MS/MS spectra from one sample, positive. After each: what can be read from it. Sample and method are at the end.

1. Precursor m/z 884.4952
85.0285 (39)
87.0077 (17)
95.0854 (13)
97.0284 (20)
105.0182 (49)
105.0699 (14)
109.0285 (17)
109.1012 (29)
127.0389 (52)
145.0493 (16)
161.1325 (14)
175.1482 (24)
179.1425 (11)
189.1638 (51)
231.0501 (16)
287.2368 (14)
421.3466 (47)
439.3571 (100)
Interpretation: Likely formula C45H70O16 ([M+NH4]+, ion C45H74NO16+). Retention time: 4.4 min.
Peak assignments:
85.0285 = C4H5O2+
87.0077 = C3H3O3+
95.0854 = C7H11+
97.0284 = C5H5O2+
105.0182 = C3H5O4+
105.0699 = C8H9+
109.0285 = C6H5O2+
109.1012 = C8H13+
127.0389 = C6H7O3+
145.0493 = C6H9O4+
161.1325 = C12H17+
175.1482 = C13H19+
179.1425 = C12H19O+
189.1638 = C14H21+
231.0501 = C9H11O7+
287.2368 = C20H31O+
421.3466 = C30H45O+
439.3571 = C30H47O2+

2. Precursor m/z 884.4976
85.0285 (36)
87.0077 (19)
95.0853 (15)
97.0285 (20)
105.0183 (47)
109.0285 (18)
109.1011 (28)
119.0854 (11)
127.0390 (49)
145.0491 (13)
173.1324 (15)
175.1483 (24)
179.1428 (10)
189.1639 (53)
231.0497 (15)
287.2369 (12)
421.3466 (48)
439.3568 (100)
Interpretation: Likely formula C45H70O16 ([M+NH4]+, ion C45H74NO16+). Retention time: 4.5 min.
Peak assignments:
85.0285 = C4H5O2+
87.0077 = C3H3O3+
95.0853 = C7H11+
97.0285 = C5H5O2+
105.0183 = C3H5O4+
109.0285 = C6H5O2+
109.1011 = C8H13+
119.0854 = C9H11+
127.0390 = C6H7O3+
145.0491 = C6H9O4+
173.1324 = C13H17+
175.1483 = C13H19+
179.1428 = C12H19O+
189.1639 = C14H21+
231.0497 = C9H11O7+
287.2369 = C20H31O+
421.3466 = C30H45O+
439.3568 = C30H47O2+

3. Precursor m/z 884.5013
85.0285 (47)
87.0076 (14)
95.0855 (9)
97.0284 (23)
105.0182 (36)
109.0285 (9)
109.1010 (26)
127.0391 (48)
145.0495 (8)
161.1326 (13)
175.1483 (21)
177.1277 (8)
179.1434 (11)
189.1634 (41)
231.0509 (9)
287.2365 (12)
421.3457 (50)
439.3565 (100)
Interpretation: Likely formula C45H70O16 ([M+NH4]+, ion C45H74NO16+). Retention time: 4.5 min.
Peak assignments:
85.0285 = C4H5O2+
87.0076 = C3H3O3+
95.0855 = C7H11+
97.0284 = C5H5O2+
105.0182 = C3H5O4+
109.0285 = C6H5O2+
109.1010 = C8H13+
127.0391 = C6H7O3+
145.0495 = C6H9O4+
161.1326 = C12H17+
175.1483 = C13H19+
177.1277 = C12H17O+
179.1434 = C12H19O+
189.1634 = C14H21+
231.0509 = C9H11O7+
287.2365 = C20H31O+
421.3457 = C30H45O+
439.3565 = C30H47O2+

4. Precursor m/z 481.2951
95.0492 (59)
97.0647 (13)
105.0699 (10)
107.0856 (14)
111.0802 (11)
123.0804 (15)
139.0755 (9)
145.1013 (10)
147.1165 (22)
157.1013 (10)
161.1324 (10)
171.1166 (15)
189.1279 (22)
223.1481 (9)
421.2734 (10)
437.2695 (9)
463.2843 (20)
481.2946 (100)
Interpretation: Composition C30H41O5+; not identified further. Class: Steroids and steroid derivatives. Retention time: 4.5 min.
Peak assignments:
95.0492 = C6H7O+
97.0647 = C6H9O+
105.0699 = C8H9+
107.0856 = C8H11+
111.0802 = C7H11O+
123.0804 = C8H11O+
139.0755 = C8H11O2+
145.1013 = C11H13+
147.1165 = C11H15+
157.1013 = C12H13+
161.1324 = C12H17+
171.1166 = C13H15+
189.1279 = C13H17O+
223.1481 = C17H19+
421.2734 = C28H37O3+ (C2H4O2 lost)
437.2695 = C28H37O4+ (C2H4O lost)
463.2843 = C30H39O4+ (H2O lost)
481.2946 = C30H41O5+ (precursor)

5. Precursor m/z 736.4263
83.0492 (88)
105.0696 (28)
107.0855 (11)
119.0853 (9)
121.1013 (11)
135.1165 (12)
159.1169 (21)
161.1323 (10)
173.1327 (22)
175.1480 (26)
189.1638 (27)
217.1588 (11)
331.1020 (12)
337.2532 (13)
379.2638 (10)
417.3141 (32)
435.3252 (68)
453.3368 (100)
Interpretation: Likely formula C39H58O12 ([M+NH4]+, ion C39H62NO12+). Retention time: 4.5 min.
Peak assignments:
83.0492 = C5H7O+
105.0696 = C8H9+
107.0855 = C8H11+
119.0853 = C9H11+
135.1165 = C10H15+
159.1169 = C12H15+
161.1323 = C12H17+
173.1327 = C13H17+
175.1480 = C13H19+
189.1638 = C14H21+
217.1588 = C15H21O+
331.1020 = C14H19O9+
337.2532 = C24H33O+
379.2638 = C26H35O2+
417.3141 = C30H41O+
435.3252 = C30H43O2+
453.3368 = C30H45O3+

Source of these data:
Species: Cucumis melo
Instrument: Q Exactive
Preparation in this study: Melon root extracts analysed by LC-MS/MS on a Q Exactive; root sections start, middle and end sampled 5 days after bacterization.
This injection: treatment: Pseudomonas 1606 plus Bacillus FZB42; time: 5 days; material: root, start section
Study: bacterized roots
Accession: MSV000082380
